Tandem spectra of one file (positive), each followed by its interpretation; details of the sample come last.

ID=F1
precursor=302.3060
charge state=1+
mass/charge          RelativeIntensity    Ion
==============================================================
88.078               4
106.087              10
258.277              6
284.295              17                   C18H38NO+ loss of H2O
285.299              3
302.305              100                  C18H40NO2+ precursor
//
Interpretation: Ion formula C18H40NO2+; adduct and structure open. Estimated probability 1.00. tR 6.5 min.

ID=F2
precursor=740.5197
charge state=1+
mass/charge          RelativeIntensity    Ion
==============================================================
95.087               4
147.119              4
184.073              6                    C5H15NO4P+
263.239              11
264.241              4
304.262              22
306.280              24                   C20H36NO+
335.247              4
337.270              10
599.503              100                  C39H67O4+
600.379              4
600.510              44                   C35H71NO4P+
601.506              8
//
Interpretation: Ion formula C41H75NO8P+; adduct and structure open. Likely class: Glycerophospholipids. Estimated probability 1.00. tR 8.3 min.

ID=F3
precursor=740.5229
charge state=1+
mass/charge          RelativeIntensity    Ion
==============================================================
91.057               3
123.116              6
184.076              9                    C12H10NO+
263.238              11                   C18H31O+
304.263              34                   C20H34NO+
305.263              9
306.279              50                   C20H36NO+
307.279              9
335.263              5
337.276              7                    C21H37O3+
599.503              100                  C39H67O4+
600.507              35
601.513              15
//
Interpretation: Ion formula C41H75NO8P+; adduct and structure open. Likely class: Glycerophospholipids. Estimated probability 1.00. tR 8.4 min.

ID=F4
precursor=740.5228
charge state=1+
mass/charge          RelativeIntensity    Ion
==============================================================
81.073               3
123.118              5
184.071              5
263.236              9                    C18H31O+
304.264              52                   C20H34NO+
305.269              5
306.280              61                   C20H36NO+
307.285              14
337.277              9
599.505              100                  C39H67O4+
600.436              3
600.509              48
601.510              7
//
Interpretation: Ion formula C41H75NO8P+; adduct and structure open. Estimated probability 1.00. tR 8.4 min.

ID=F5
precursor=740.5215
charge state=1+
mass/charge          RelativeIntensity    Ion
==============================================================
95.086               4
123.117              3
149.133              2
184.074              17                   C5H15NO4P+
263.235              7
304.262              33
305.266              5
306.279              37                   C20H36NO+
307.284              7
337.274              6                    C21H37O3+
338.274              3
599.502              100                  C39H67O4+
600.441              3
600.508              38
601.515              8
//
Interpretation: Ion formula C41H75NO8P+; adduct and structure open. Likely class: Glycerophospholipids. Estimated probability 1.00. tR 8.9 min.

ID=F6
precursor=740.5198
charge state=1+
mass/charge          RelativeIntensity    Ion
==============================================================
120.966              11
164.008              25
263.234              9
304.263              10                   C20H34NO+
305.264              4
306.279              100                  C20H36NO+
307.283              24
337.203              6                    C19H29O5+
337.273              44                   C21H37O3+
338.278              12
339.280              4
575.503              14                   C37H67O4+
576.514              6
577.522              4
597.488              14
598.491              11
599.503              56                   C39H67O4+
600.507              20
601.514              5
695.464              8                    C39H68O8P+ loss of C2H7N
696.460              5                    C38H67NO8P+ loss of C3H8
738.500              16
//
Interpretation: Level 3: PE 36:4 | C41H74NO8P | [M+H]+. Sum composition; the individual chains are not resolved. tR 9.4 min.

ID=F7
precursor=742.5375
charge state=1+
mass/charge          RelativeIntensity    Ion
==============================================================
95.087               3
109.101              4
123.118              2
135.118              3
263.237              6                    C18H31O+
265.253              5                    C18H33O+
306.279              75                   C20H36NO+
307.283              17
308.293              6
337.274              34                   C21H37O3+
338.277              10
339.289              4                    C21H39O3+
599.505              5                    C39H67O4+
600.512              2
601.519              100                  C39H69O4+
602.522              44
603.527              10
//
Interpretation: Level 3: PE 36:3 | C41H76NO8P | [M+H]+. tR 9.4 min.

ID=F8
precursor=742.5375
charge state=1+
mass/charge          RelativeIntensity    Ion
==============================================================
306.279              100                  C20H36NO+
307.283              22
308.288              3
337.274              5                    C21H37O3+
601.519              35                   C39H69O4+
602.522              15
603.526              3
//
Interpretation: Lipid: PE 36:3 (C41H76NO8P, [M+H]+). tR 9.9 min.

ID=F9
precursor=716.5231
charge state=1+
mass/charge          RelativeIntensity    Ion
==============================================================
81.071               2
95.087               3
109.101              4                    C8H13+
123.118              2
239.239              5
263.237              5                    C18H31O+
282.284              2
304.264              12                   C20H34NO+
305.264              2
306.278              6
313.274              4
337.274              4                    C21H37O3+
575.504              100                  C37H67O4+
576.507              39
577.511              6
//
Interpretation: PE 34:2, C39H74NO8P, [M+H]+; phosphatidylethanolamine by its class-specific fragments. Only the total of carbons and double bonds is known. tR 9.9 min.

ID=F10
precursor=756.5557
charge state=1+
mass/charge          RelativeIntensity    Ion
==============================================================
184.073              100                  C5H15NO4P+
185.075              6
306.279              5                    C20H36NO+
337.274              21                   C21H37O3+
338.279              6
457.231              5
735.488              3
756.548              9                    C42H79NO8P+ precursor
//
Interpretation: Lipid: PC 34:3 (C42H78NO8P, [M+H]+). Only the total of carbons and double bonds is known. tR 10.0 min.

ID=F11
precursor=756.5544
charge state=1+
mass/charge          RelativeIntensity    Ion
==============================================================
184.074              100                  C5H15NO4P+
185.076              6
306.279              5                    C20H36NO+
337.274              24                   C21H37O3+
338.277              6
457.234              11                   C23H38O7P+
601.521              3
602.518              2
756.557              8                    C42H79NO8P+ precursor
//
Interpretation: Level 3: PC 34:3 | C42H78NO8P | [M+H]+. Only the total of carbons and double bonds is known. tR 10.1 min.

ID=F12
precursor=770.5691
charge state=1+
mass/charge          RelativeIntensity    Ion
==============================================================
121.100              3
124.999              2
149.134              2
155.007              2
184.073              100                  C5H15NO4P+
185.080              4
263.234              2
319.260              2
337.274              74                   C21H37O3+
338.278              17
339.281              6
455.218              2
491.377              2
599.503              4
600.507              2
601.519              5                    C39H69O4+
627.539              9
628.531              5                    C40H70NO4+
735.527              2
767.485              3
770.578              12                   C43H81NO8P+ precursor
//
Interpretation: Ion formula C43H81NO8P+; adduct and structure open. Likely class: Glycerophospholipids. Estimated probability 0.96. tR 10.3 min.

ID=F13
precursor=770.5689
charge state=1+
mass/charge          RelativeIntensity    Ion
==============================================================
184.073              100                  C5H15NO4P+
185.076              6
263.233              4
306.280              2
337.273              71                   C21H37O3+
338.278              16
339.283              5
433.233              4
489.359              3
491.370              2
493.390              3
600.507              3
601.517              6
602.527              3
627.534              6                    C41H71O4+
628.545              5                    C37H75NO4P+
735.498              5
767.481              5
//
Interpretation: Ion formula C43H81NO8P+; adduct and structure open. Likely class: Glycerophospholipids. Estimated probability 0.96. tR 10.3 min.

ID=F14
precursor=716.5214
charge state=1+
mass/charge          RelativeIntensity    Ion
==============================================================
95.084               5
133.102              4
137.131              4
263.236              4                    C18H31O+
282.283              4
304.264              43                   C20H34NO+
305.269              6
306.275              14
307.285              4
313.274              7                    C19H37O3+
337.273              5                    C21H37O3+
338.279              4
573.493              4
575.503              100                  C37H67O4+
576.509              39
577.524              6
599.506              4
621.490              5
//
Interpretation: Level 3: PE 34:2 | C39H74NO8P | [M+H]+. Only the total of carbons and double bonds is known. tR 10.4 min.

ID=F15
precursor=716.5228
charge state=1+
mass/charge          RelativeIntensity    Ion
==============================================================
109.104              12
123.116              8
184.073              4
239.236              9
282.282              8
304.264              27                   C20H34NO+
305.272              7
306.279              14                   C20H36NO+
313.272              5
337.273              10                   C21H37O3+
573.490              6                    C37H65O4+
575.504              100                  C37H67O4+
576.505              42
577.516              8
599.506              9
621.488              5                    C34H70O7P+ loss of C5H5NO
//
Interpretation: Level 3: PE 34:2 | C39H74NO8P | [M+H]+. Only the total of carbons and double bonds is known. tR 10.5 min.

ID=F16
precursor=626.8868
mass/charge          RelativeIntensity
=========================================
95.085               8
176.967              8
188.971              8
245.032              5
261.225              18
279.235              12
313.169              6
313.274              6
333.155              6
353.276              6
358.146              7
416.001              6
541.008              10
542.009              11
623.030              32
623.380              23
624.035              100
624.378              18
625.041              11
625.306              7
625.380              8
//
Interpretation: No annotation. tR 10.5 min.

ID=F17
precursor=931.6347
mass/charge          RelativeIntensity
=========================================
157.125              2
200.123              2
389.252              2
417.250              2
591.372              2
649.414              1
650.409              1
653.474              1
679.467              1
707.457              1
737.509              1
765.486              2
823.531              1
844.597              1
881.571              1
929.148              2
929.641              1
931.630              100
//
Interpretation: Unassigned. tR 11.3 min.

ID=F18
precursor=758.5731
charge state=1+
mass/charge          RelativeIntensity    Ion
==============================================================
184.073              100                  C5H15NO4P+
185.076              5
457.236              2
755.452              15
756.475              14
756.995              9
758.573              11                   C42H81NO8P+ precursor
//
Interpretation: Fragments are those of a phosphatidylcholine. Mass fits PC 34:2, C42H80NO8P, as [M+H]+. tR 12.6 min.

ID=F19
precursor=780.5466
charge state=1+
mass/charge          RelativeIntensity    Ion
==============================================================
86.097               8                    C5H12N+
124.999              5
146.982              48                   C2H5NaO4P+
164.993              4                    C2H7NaO5P+
184.073              100
185.079              5
368.205              8
465.235              4
575.503              18
576.505              9
597.484              43
598.489              12
721.480              43                   C39H71NaO8P+ loss of C3H9N
722.482              19
725.828              5
780.553              53                   C42H80NNaO8P+ precursor
//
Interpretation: Ion formula C42H80NNaO8P+; adduct and structure open. Likely class: Glycerophospholipids. Estimated probability 0.98. tR 12.8 min.

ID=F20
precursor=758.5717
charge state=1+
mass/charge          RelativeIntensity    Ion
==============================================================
184.074              100                  C5H15NO4P+
185.076              7
437.206              3
457.231              2
755.458              6
756.489              6
756.999              2
758.570              12                   C42H81NO8P+ precursor
//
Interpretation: phosphatidylcholine; PC 34:2; C42H80NO8P; [M+H]+. Sum composition; the individual chains are not resolved. tR 13.1 min.

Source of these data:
Source given for the study: food metagenome
Acquired on: maXis
Material: beverage
Extract: ethanol-water
Method: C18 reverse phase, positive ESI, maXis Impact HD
Data set: GFOP - Food - Plate1-26;28
